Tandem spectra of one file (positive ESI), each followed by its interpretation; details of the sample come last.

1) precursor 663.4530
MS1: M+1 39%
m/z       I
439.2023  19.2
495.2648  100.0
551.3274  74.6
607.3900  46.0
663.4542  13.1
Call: Tris(2,4-di-tert-butylphenyl)phosphate, C42H63O4P, [M+H]+, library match (level 2). SMILES CC(C)(C)c1ccc(OP(=O)(Oc2ccc(C(C)(C)C)cc2C(C)(C)C)Oc2ccc(C(C)(C)C)cc2C(C)(C)C)c(C(C)(C)C)c1 Isomers are not excluded. (Organic acids and derivatives > Organic phosphoric acids and derivatives). RT = 854 s Collision energy 25.
Peak formulas, by exact mass: 663.4542 C42H64O4P+ (precursor); 607.3900 C38H56O4P+; 551.3274 C34H48O4P+; 495.2648 C30H40O4P+; 439.2023 C26H32O4P+

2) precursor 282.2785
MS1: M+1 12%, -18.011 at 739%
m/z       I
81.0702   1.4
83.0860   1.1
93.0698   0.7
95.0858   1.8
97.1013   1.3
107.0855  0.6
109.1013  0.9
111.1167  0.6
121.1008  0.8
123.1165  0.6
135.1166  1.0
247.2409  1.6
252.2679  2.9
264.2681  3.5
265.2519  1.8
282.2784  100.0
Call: The ion is C18H36NO+. (p = 1.00). RT = 853 s Collision energy 25.
Peak formulas, by exact mass: 282.2784 C18H36NO+ (precursor); 265.2519 C18H33O+; 264.2681 C18H34N+; 252.2679 C17H34N+; 135.1166 C10H15+; 123.1165 C9H15+; 121.1008 C9H13+; 111.1167 C8H15+; 109.1013 C8H13+; 107.0855 C8H11+; 97.1013 C7H13+; 95.0858 C7H11+; 93.0698 C7H9+; 83.0860 C6H11+; 81.0702 C6H9+

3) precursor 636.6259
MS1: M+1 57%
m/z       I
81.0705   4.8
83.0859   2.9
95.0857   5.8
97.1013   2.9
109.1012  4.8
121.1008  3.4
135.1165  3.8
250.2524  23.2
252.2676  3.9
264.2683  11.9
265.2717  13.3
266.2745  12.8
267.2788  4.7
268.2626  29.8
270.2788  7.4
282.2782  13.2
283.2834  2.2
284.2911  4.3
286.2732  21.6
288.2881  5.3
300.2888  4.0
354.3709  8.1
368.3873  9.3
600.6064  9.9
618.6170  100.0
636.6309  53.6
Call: Ion C41H82NO3+, likely [M+H]+ of C41H81NO3; structure open. Likely class: Sphingolipids. (p = 0.96). RT = 854 s Collision energy 25.
Peak formulas, by exact mass: 636.6309 C41H82NO3+ (precursor); 618.6170 C41H80NO2+; 600.6064 C41H78NO+; 270.2788 C17H36NO+; 264.2683 C18H34N+; 250.2524 C17H32N+; 109.1012 C8H13+; 95.0857 C7H11+; 81.0705 C6H9+

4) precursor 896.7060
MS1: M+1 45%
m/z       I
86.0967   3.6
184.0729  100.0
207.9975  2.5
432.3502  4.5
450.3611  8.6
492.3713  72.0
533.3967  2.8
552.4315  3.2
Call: PC 44:3, C52H98NO8P, [M+H]+; phosphatidylcholine by its class-specific fragments. RT = 854 s Collision energy 25.
Peak formulas, by exact mass: 184.0729 C5H15NO4P+

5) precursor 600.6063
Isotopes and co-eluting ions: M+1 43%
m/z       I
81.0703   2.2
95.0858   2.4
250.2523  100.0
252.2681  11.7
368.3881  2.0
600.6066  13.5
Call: Ion formula probably C41H78NO+. (p = 0.83). RT = 855 s Collision energy 25.
Peak formulas, by exact mass: 600.6066 C41H78NO+ (precursor); 252.2681 C17H34N+; 250.2523 C17H32N+

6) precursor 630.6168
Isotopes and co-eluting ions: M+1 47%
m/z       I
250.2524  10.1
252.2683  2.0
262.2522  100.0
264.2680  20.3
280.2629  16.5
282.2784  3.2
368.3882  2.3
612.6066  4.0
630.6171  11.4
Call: Ion C42H80NO2+, likely [M+H-H2O]+ of C42H81NO3; structure open. Likely class: Fatty Acyls. (p = 1.00). RT = 854 s Collision energy 25.
Peak formulas, by exact mass: 630.6171 C42H80NO2+ (precursor); 612.6066 C42H78NO+; 280.2629 C18H34NO+; 264.2680 C18H34N+; 262.2522 C18H32N+; 250.2524 C17H32N+

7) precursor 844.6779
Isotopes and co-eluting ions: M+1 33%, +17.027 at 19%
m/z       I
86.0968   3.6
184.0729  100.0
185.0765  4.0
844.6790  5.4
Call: Ion C48H95NO8P+, likely [M+H]+ of C48H94NO8P; structure open. Likely class: Glycerophospholipids. (p = 1.00). RT = 853 s Collision energy 25.
Peak formulas, by exact mass: 844.6790 C48H95NO8P+ (precursor); 184.0729 C5H15NO4P+

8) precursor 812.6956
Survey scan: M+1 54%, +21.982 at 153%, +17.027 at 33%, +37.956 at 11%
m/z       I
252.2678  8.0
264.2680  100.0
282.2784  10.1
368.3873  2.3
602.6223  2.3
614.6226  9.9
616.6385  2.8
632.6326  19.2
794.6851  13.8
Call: hexosylceramide; HexCer 18:1;O2/24:0; C48H93NO8; [M+H]+. RT = 854 s Collision energy 25.
Peak formulas, by exact mass: 794.6851 C48H92NO7+; 632.6326 C42H82NO2+; 614.6226 C42H80NO+; 282.2784 C18H36NO+; 264.2680 C18H34N+

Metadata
Species: Homo sapiens
Acquired on: ABI Sciex 6600 TripleTOF
Genotype: wild type
Material: Cultured cells
Strain: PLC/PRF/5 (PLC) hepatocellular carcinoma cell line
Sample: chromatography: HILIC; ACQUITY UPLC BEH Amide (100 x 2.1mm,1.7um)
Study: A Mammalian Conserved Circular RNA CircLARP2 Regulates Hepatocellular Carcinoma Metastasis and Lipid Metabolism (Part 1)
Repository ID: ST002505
